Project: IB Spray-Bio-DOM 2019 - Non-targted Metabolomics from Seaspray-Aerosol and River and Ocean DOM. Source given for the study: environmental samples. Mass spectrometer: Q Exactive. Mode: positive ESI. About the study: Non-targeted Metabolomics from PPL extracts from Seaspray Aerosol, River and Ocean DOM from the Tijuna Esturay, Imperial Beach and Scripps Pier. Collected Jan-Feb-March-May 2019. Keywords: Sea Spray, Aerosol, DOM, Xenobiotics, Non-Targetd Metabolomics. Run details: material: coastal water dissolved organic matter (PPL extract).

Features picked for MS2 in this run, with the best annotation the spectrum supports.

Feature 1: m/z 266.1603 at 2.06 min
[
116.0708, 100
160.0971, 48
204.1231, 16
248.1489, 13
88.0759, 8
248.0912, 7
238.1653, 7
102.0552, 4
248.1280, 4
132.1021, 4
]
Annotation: Ion C11H24NO6+, likely [M+H]+ of C11H23NO6; structure open.
Annotated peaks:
  m/z 248.1489 C11H22NO5+ (loss of H2O)
  m/z 238.1653 C10H24NO5+ (loss of CO)
  m/z 204.1231 C9H18NO4+ (loss of C2H6O2)
  m/z 160.0971 C7H14NO3+
  m/z 116.0708 C5H10NO2+
  m/z 102.0552 C4H8NO2+
  m/z 88.0759 C4H10NO+

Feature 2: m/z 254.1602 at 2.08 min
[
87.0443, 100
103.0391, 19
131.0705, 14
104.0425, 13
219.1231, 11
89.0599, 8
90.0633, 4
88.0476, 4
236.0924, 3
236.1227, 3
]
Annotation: Ion C10H24NO6+, likely [M+NH4]+ of C10H20O6; structure open.
Candidates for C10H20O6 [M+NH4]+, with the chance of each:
  0.05 1,4,7,10,13-pentaoxacyclopentadecan-2-ol, OC1COCCOCCOCCOCCO1
  0.03 methyl 3-[2-[2-(2-hydroxyethoxy)ethoxy]ethoxy]propanoate, COC(=O)CCOCCOCCOCCO
  0.03 2-[2-[2-(2-hydroxyethoxy)ethoxy]ethoxy]ethyl acetate, CC(=O)OCCOCCOCCOCCO (in silico)
  0.89 other
Annotated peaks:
  m/z 219.1231 C10H19O5+ (loss of H2O + NH3)
  m/z 131.0705 C6H11O3+
  m/z 103.0391 C4H7O3+
  m/z 89.0599 C4H9O2+
  m/z 87.0443 C4H7O2+

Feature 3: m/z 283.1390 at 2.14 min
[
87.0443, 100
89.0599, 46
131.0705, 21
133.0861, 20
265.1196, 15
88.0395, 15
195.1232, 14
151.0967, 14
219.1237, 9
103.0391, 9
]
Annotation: Ion C11H23O8+, likely [M+H]+ of C11H22O8; structure open.
Annotated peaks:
  m/z 219.1237 C10H19O5+ (loss of CH2O2 + H2O)
  m/z 195.1232 C8H19O5+ (loss of C3H4O3)
  m/z 151.0967 C6H15O4+
  m/z 131.0705 C6H11O3+
  m/z 103.0391 C4H7O3+
  m/z 89.0599 C4H9O2+
  m/z 87.0443 C4H7O2+

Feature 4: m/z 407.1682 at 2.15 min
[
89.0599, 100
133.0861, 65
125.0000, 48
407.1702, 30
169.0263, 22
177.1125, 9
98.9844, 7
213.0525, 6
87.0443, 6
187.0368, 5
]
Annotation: Ion C14H32O11P+, likely [M+H]+ of C14H31O11P; structure open. Likely class: Organic phosphoric acids and derivatives.
Candidates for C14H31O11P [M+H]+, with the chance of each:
  0.20 O=P(O)(O)OCCOCCOCCOCCOCCOCCOCCO (in silico)
  0.80 other
Annotated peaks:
  m/z 407.1702 C14H32O11P+ precursor
  m/z 213.0525 C6H14O6P+
  m/z 187.0368 C4H12O6P+
  m/z 169.0263 C4H10O5P+
  m/z 125.0000 C2H6O4P+
  m/z 98.9844 H4O4P+
  m/z 89.0599 C4H9O2+
  m/z 87.0443 C4H7O2+

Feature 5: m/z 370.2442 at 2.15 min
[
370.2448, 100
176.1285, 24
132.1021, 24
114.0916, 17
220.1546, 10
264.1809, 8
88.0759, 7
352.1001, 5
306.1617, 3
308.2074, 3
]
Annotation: Ion formula C16H36NO8+; adduct and structure open.
Annotated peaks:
  m/z 370.2448 C16H36NO8+ precursor
  m/z 308.2074 C14H30NO6+ (loss of C2H6O2)
  m/z 264.1809 C12H26NO5+
  m/z 220.1546 C10H22NO4+
  m/z 176.1285 C8H18NO3+
  m/z 132.1021 C6H14NO2+
  m/z 114.0916 C6H12NO+
  m/z 88.0759 C4H10NO+

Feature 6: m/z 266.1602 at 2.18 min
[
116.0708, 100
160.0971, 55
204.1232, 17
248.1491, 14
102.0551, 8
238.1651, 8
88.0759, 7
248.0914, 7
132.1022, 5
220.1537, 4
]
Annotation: Ion C11H24NO6+, likely [M+H]+ of C11H23NO6; structure open.
Annotated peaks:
  m/z 248.1491 C11H22NO5+ (loss of H2O)
  m/z 238.1651 C10H24NO5+ (loss of CO)
  m/z 220.1537 C10H22NO4+ (loss of CH2O2)
  m/z 204.1232 C9H18NO4+ (loss of C2H6O2)
  m/z 160.0971 C7H14NO3+
  m/z 132.1022 C6H14NO2+
  m/z 116.0708 C5H10NO2+
  m/z 102.0551 C4H8NO2+
  m/z 88.0759 C4H10NO+

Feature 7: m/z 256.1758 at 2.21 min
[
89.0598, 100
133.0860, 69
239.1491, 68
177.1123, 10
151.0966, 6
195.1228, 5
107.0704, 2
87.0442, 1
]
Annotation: pentaethylene glycol, OCCOCCOCCOCCOCCO; C10H22O6, [M+NH4]+. No standard was run. Likely class: Organooxygen compounds.
Candidates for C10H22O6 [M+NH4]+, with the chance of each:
  0.91 pentaethylene glycol, OCCOCCOCCOCCOCCO
  0.09 other
Annotated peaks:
  m/z 239.1491 C10H23O6+ (loss of NH3)
  m/z 195.1228 C8H19O5+ (loss of C2H7NO)
  m/z 151.0966 C6H15O4+
  m/z 89.0598 C4H9O2+

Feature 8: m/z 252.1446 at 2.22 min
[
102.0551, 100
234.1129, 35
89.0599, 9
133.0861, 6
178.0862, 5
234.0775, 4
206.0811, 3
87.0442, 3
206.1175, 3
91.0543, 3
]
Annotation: Ion C10H22NO6+, likely [M+H]+ of C10H21NO6; structure open. Likely class: Carboxylic acids and derivatives.
Candidates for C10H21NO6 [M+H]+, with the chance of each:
  0.13 2-[2-[2-(2-hydroxyethoxy)ethoxy]ethoxy]ethyl 2-aminoacetate, NCC(=O)OCCOCCOCCOCCO
  0.87 other
Annotated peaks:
  m/z 102.0551 C4H8NO2+
  m/z 89.0599 C4H9O2+

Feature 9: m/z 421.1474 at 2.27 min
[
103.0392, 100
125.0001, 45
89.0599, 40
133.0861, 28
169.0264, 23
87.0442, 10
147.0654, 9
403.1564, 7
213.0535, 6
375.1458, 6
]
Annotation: Ion C14H30O12P+, likely [M+H]+ of C14H29O12P; structure open. Likely class: Organic phosphoric acids and derivatives.
Candidates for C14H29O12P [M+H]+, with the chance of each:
  0.19 O=C(O)COCCOCCOCCOCCOCCOCCOP(=O)(O)O (in silico)
  0.81 other
Annotated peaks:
  m/z 213.0535 C6H14O6P+
  m/z 169.0264 C4H10O5P+
  m/z 147.0654 C6H11O4+
  m/z 125.0001 C2H6O4P+
  m/z 103.0392 C4H7O3+
  m/z 89.0599 C4H9O2+
  m/z 87.0442 C4H7O2+

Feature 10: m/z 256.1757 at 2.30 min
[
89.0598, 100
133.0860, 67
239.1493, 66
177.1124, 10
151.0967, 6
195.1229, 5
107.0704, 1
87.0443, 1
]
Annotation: pentaethylene glycol, OCCOCCOCCOCCOCCO; C10H22O6, [M+NH4]+. No standard was run. Likely class: Organooxygen compounds.
Candidates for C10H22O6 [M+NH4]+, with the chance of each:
  0.91 pentaethylene glycol, OCCOCCOCCOCCOCCO
  0.09 other
Annotated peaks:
  m/z 239.1493 C10H23O6+ (loss of NH3)
  m/z 195.1229 C8H19O5+ (loss of C2H7NO)
  m/z 151.0967 C6H15O4+
  m/z 89.0598 C4H9O2+

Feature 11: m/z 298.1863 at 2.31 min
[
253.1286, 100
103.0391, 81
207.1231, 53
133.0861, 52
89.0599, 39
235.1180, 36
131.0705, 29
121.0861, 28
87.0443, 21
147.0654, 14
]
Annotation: Ion C12H28NO7+, likely [M+NH4]+ of C12H24O7; structure open. Likely class: Carboxylic acids and derivatives.
Candidates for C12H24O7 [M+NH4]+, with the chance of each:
  0.48 CCOC(=O)COCCOCCOCCOCCO
  0.52 other
Annotated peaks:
  m/z 253.1286 C10H21O7+ (loss of C2H7N)
  m/z 235.1180 C10H19O6+ (loss of C2H9NO)
  m/z 207.1231 C9H19O5+ (loss of C3H9NO2)
  m/z 147.0654 C6H11O4+
  m/z 131.0705 C6H11O3+
  m/z 121.0861 C5H13O3+
  m/z 103.0391 C4H7O3+
  m/z 89.0599 C4H9O2+
  m/z 87.0443 C4H7O2+

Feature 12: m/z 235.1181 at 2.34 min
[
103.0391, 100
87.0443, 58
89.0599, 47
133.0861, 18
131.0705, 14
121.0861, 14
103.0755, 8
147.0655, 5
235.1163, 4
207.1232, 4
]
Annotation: Ion formula C10H19O6+; adduct and structure open.
Annotated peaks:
  m/z 235.1163 C10H19O6+ precursor
  m/z 147.0655 C6H11O4+ (loss of C4H8O2)
  m/z 131.0705 C6H11O3+
  m/z 121.0861 C5H13O3+
  m/z 103.0755 C5H11O2+
  m/z 103.0391 C4H7O3+
  m/z 89.0599 C4H9O2+
  m/z 87.0443 C4H7O2+

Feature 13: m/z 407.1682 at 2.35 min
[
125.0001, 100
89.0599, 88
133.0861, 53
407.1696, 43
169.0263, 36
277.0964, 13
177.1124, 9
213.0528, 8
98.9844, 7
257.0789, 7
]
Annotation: Ion C14H32O11P+, likely [M+H]+ of C14H31O11P; structure open. Likely class: Organic phosphoric acids and derivatives.
Candidates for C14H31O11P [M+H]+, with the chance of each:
  0.20 O=P(O)(O)OCCOCCOCCOCCOCCOCCOCCO (in silico)
  0.80 other
Annotated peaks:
  m/z 407.1696 C14H32O11P+ precursor
  m/z 257.0789 C8H18O7P+
  m/z 213.0528 C6H14O6P+
  m/z 169.0263 C4H10O5P+
  m/z 125.0001 C2H6O4P+
  m/z 98.9844 H4O4P+
  m/z 89.0599 C4H9O2+

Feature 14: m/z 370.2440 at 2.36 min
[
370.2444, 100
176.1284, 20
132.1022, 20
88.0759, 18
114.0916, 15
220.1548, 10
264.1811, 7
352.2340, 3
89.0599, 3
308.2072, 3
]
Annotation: Ion formula C16H36NO8+; adduct and structure open.
Annotated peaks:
  m/z 370.2444 C16H36NO8+ precursor
  m/z 352.2340 C16H34NO7+ (loss of H2O)
  m/z 308.2072 C14H30NO6+ (loss of C2H6O2)
  m/z 264.1811 C12H26NO5+
  m/z 220.1548 C10H22NO4+
  m/z 176.1284 C8H18NO3+
  m/z 132.1022 C6H14NO2+
  m/z 114.0916 C6H12NO+
  m/z 89.0599 C4H9O2+
  m/z 88.0759 C4H10NO+

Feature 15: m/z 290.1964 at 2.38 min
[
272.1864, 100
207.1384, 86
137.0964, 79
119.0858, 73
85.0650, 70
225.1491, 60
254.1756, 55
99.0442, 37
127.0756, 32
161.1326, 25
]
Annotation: Ion formula C14H28NO5+; adduct and structure open.
Annotated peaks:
  m/z 272.1864 C14H26NO4+ (loss of H2O)
  m/z 254.1756 C14H24NO3+ (loss of 2 H2O)
  m/z 225.1491 C13H21O3+ (loss of CH7NO2)
  m/z 207.1384 C13H19O2+ (loss of CH9NO3)
  m/z 161.1326 C12H17+
  m/z 137.0964 C9H13O+
  m/z 127.0756 C7H11O2+
  m/z 119.0858 C9H11+
  m/z 99.0442 C5H7O2+
  m/z 85.0650 C5H9O+

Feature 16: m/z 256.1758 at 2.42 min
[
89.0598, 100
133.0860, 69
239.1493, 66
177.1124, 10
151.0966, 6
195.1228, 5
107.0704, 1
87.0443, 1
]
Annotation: pentaethylene glycol, OCCOCCOCCOCCOCCO; C10H22O6, [M+NH4]+. No standard was run. Likely class: Organooxygen compounds.
Candidates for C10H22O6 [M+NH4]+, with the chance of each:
  0.91 pentaethylene glycol, OCCOCCOCCOCCOCCO
  0.09 other
Annotated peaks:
  m/z 239.1493 C10H23O6+ (loss of NH3)
  m/z 195.1228 C8H19O5+ (loss of C2H7NO)
  m/z 151.0966 C6H15O4+
  m/z 89.0598 C4H9O2+

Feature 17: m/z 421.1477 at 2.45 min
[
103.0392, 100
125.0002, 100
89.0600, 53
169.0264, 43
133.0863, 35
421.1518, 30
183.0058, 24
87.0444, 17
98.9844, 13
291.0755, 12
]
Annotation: Ion C14H30O12P+, likely [M+H]+ of C14H29O12P; structure open. Likely class: Organic phosphoric acids and derivatives.
Candidates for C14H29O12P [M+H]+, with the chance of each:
  0.19 O=C(O)COCCOCCOCCOCCOCCOCCOP(=O)(O)O (in silico)
  0.81 other
Annotated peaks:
  m/z 421.1518 C14H30O12P+ precursor
  m/z 183.0058 C4H8O6P+
  m/z 169.0264 C4H10O5P+
  m/z 125.0002 C2H6O4P+
  m/z 103.0392 C4H7O3+
  m/z 98.9844 H4O4P+
  m/z 89.0600 C4H9O2+
  m/z 87.0444 C4H7O2+

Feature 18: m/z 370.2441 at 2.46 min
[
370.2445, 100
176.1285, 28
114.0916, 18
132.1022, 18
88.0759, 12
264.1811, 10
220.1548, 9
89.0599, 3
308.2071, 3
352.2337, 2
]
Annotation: Ion formula C16H36NO8+; adduct and structure open.
Annotated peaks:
  m/z 370.2445 C16H36NO8+ precursor
  m/z 352.2337 C16H34NO7+ (loss of H2O)
  m/z 308.2071 C14H30NO6+ (loss of C2H6O2)
  m/z 264.1811 C12H26NO5+
  m/z 220.1548 C10H22NO4+
  m/z 176.1285 C8H18NO3+
  m/z 132.1022 C6H14NO2+
  m/z 114.0916 C6H12NO+
  m/z 89.0599 C4H9O2+
  m/z 88.0759 C4H10NO+

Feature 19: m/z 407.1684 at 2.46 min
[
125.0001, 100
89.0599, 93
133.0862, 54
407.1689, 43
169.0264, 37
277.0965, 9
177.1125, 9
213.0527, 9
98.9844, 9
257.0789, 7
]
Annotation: Ion C14H32O11P+, likely [M+H]+ of C14H31O11P; structure open. Likely class: Organic phosphoric acids and derivatives.
Candidates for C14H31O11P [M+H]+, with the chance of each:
  0.20 O=P(O)(O)OCCOCCOCCOCCOCCOCCOCCO (in silico)
  0.80 other
Annotated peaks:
  m/z 407.1689 C14H32O11P+ precursor
  m/z 257.0789 C8H18O7P+
  m/z 213.0527 C6H14O6P+
  m/z 169.0264 C4H10O5P+
  m/z 125.0001 C2H6O4P+
  m/z 98.9844 H4O4P+
  m/z 89.0599 C4H9O2+

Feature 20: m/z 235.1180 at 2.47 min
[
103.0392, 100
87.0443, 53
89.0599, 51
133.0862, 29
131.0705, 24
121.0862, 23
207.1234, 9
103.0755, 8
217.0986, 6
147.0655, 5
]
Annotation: Ion formula C10H19O6+; adduct and structure open.
Annotated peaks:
  m/z 207.1234 C9H19O5+ (loss of CO)
  m/z 147.0655 C6H11O4+ (loss of C4H8O2)
  m/z 131.0705 C6H11O3+
  m/z 121.0862 C5H13O3+
  m/z 103.0755 C5H11O2+
  m/z 103.0392 C4H7O3+
  m/z 89.0599 C4H9O2+
  m/z 87.0443 C4H7O2+

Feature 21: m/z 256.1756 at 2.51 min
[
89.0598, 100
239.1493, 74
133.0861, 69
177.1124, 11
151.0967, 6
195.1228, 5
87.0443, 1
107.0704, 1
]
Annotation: pentaethylene glycol, OCCOCCOCCOCCOCCO; C10H22O6, [M+NH4]+. No standard was run. Likely class: Organooxygen compounds.
Candidates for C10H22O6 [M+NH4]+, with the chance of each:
  0.91 pentaethylene glycol, OCCOCCOCCOCCOCCO
  0.09 other
Annotated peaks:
  m/z 239.1493 C10H23O6+ (loss of NH3)
  m/z 195.1228 C8H19O5+ (loss of C2H7NO)
  m/z 151.0967 C6H15O4+
  m/z 89.0598 C4H9O2+

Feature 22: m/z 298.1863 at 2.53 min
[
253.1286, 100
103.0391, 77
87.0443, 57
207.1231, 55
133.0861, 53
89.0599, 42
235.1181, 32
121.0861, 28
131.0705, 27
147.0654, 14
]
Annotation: Ion C12H28NO7+, likely [M+NH4]+ of C12H24O7; structure open. Likely class: Carboxylic acids and derivatives.
Candidates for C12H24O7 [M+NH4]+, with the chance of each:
  0.48 CCOC(=O)COCCOCCOCCOCCO
  0.52 other
Annotated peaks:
  m/z 253.1286 C10H21O7+ (loss of C2H7N)
  m/z 235.1181 C10H19O6+ (loss of C2H9NO)
  m/z 207.1231 C9H19O5+ (loss of C3H9NO2)
  m/z 147.0654 C6H11O4+
  m/z 131.0705 C6H11O3+
  m/z 121.0861 C5H13O3+
  m/z 103.0391 C4H7O3+
  m/z 89.0599 C4H9O2+
  m/z 87.0443 C4H7O2+

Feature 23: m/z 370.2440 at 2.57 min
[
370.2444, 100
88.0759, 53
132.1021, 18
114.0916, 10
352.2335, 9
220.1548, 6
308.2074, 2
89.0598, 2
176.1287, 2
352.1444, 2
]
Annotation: Ion formula C16H36NO8+; adduct and structure open.
Annotated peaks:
  m/z 370.2444 C16H36NO8+ precursor
  m/z 352.2335 C16H34NO7+ (loss of H2O)
  m/z 308.2074 C14H30NO6+ (loss of C2H6O2)
  m/z 220.1548 C10H22NO4+
  m/z 132.1021 C6H14NO2+
  m/z 114.0916 C6H12NO+
  m/z 89.0598 C4H9O2+
  m/z 88.0759 C4H10NO+

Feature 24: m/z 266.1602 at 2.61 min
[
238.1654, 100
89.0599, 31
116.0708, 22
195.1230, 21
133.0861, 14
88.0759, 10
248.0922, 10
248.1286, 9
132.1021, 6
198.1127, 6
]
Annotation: Tentative composition C11H24NO6+. Another ion of the same compound would help confirm this.
Annotated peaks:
  m/z 238.1654 C10H24NO5+ (loss of CO)
  m/z 198.1127 C10H16NO3+ (loss of CH8O3)
  m/z 195.1230 C8H19O5+ (loss of C3H5NO)
  m/z 132.1021 C6H14NO2+
  m/z 116.0708 C5H10NO2+
  m/z 89.0599 C4H9O2+
  m/z 88.0759 C4H10NO+

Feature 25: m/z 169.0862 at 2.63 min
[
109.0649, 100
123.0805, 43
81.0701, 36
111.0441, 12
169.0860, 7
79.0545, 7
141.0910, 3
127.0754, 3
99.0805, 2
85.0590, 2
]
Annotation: Ion C9H13O3+, likely [M+H]+ of C9H12O3; structure open.
Candidates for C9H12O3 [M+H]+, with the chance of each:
  0.14 3-methyl-2-(3-oxobutyl)-2H-furan-5-one, CC(=O)CCC1OC(=O)C=C1C
  0.14 3,5-dimethyl-5-(2-oxopropyl)furan-2-one, CC(=O)CC1(C)C=C(C)C(=O)O1
  0.05 CC(=O)CCC1=C(C)COC1=O (in silico)
  0.67 other
Annotated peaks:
  m/z 169.0860 C9H13O3+ precursor
  m/z 123.0805 C8H11O+ (loss of CH2O2)
  m/z 111.0441 C6H7O2+ (loss of C3H6O)
  m/z 109.0649 C7H9O+ (loss of C2H4O2)
  m/z 81.0701 C6H9+ (loss of C3H4O3)
  m/z 79.0545 C6H7+ (loss of C3H6O3)

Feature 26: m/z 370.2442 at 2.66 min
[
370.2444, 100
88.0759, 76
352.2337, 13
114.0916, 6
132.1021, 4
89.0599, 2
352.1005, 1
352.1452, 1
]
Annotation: Ion formula C16H36NO8+; adduct and structure open.
Annotated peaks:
  m/z 370.2444 C16H36NO8+ precursor
  m/z 352.2337 C16H34NO7+ (loss of H2O)
  m/z 132.1021 C6H14NO2+
  m/z 114.0916 C6H12NO+
  m/z 88.0759 C4H10NO+

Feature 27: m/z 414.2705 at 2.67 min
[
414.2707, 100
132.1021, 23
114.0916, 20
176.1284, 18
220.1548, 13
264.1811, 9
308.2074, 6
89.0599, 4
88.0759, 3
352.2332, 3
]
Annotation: Ion C18H40NO9+, likely [M+H]+ of C18H39NO9; structure open.
Annotated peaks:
  m/z 414.2707 C18H40NO9+ precursor
  m/z 352.2332 C16H34NO7+ (loss of C2H6O2)
  m/z 308.2074 C14H30NO6+
  m/z 264.1811 C12H26NO5+
  m/z 220.1548 C10H22NO4+
  m/z 176.1284 C8H18NO3+
  m/z 132.1021 C6H14NO2+
  m/z 114.0916 C6H12NO+
  m/z 89.0599 C4H9O2+
  m/z 88.0759 C4H10NO+

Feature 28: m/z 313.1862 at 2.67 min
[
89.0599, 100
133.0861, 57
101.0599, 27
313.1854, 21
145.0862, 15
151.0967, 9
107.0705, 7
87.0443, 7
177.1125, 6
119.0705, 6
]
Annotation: Ion C13H29O8+, likely [M+H]+ of C13H28O8; structure open. Likely class: Glycerolipids.
Annotated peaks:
  m/z 313.1854 C13H29O8+ precursor
  m/z 151.0967 C6H15O4+
  m/z 145.0862 C7H13O3+
  m/z 119.0705 C5H11O3+
  m/z 107.0705 C4H11O3+
  m/z 101.0599 C5H9O2+
  m/z 89.0599 C4H9O2+
  m/z 87.0443 C4H7O2+

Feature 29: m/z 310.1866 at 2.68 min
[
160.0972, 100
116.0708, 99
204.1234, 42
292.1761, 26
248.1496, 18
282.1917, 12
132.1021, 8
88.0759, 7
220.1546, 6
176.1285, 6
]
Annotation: Ion C13H28NO7+, likely [M+H]+ of C13H27NO7; structure open.
Annotated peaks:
  m/z 292.1761 C13H26NO6+ (loss of H2O)
  m/z 282.1917 C12H28NO6+ (loss of CO)
  m/z 248.1496 C11H22NO5+ (loss of C2H6O2)
  m/z 220.1546 C10H22NO4+ (loss of C3H6O3)
  m/z 204.1234 C9H18NO4+
  m/z 176.1285 C8H18NO3+
  m/z 160.0972 C7H14NO3+
  m/z 132.1021 C6H14NO2+
  m/z 116.0708 C5H10NO2+
  m/z 88.0759 C4H10NO+

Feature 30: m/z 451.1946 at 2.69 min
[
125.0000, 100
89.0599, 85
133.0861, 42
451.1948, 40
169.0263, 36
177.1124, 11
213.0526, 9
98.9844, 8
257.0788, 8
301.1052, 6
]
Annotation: Ion C16H36O12P+, likely [M+H]+ of C16H35O12P; structure open. Likely class: Organic phosphoric acids and derivatives.
Candidates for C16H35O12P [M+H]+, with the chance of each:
  0.10 O=P(O)(O)OCCOCCOCCOCCOCCOCCOCCOCCO (in silico)
  0.06 O=P(O)(OCCOCCOCCOCCO)OCCOCCOCCOCCO (in silico)
  0.84 other
Annotated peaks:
  m/z 451.1948 C16H36O12P+ precursor
  m/z 301.1052 C10H22O8P+
  m/z 257.0788 C8H18O7P+
  m/z 213.0526 C6H14O6P+
  m/z 169.0263 C4H10O5P+
  m/z 125.0000 C2H6O4P+
  m/z 98.9844 H4O4P+
  m/z 89.0599 C4H9O2+
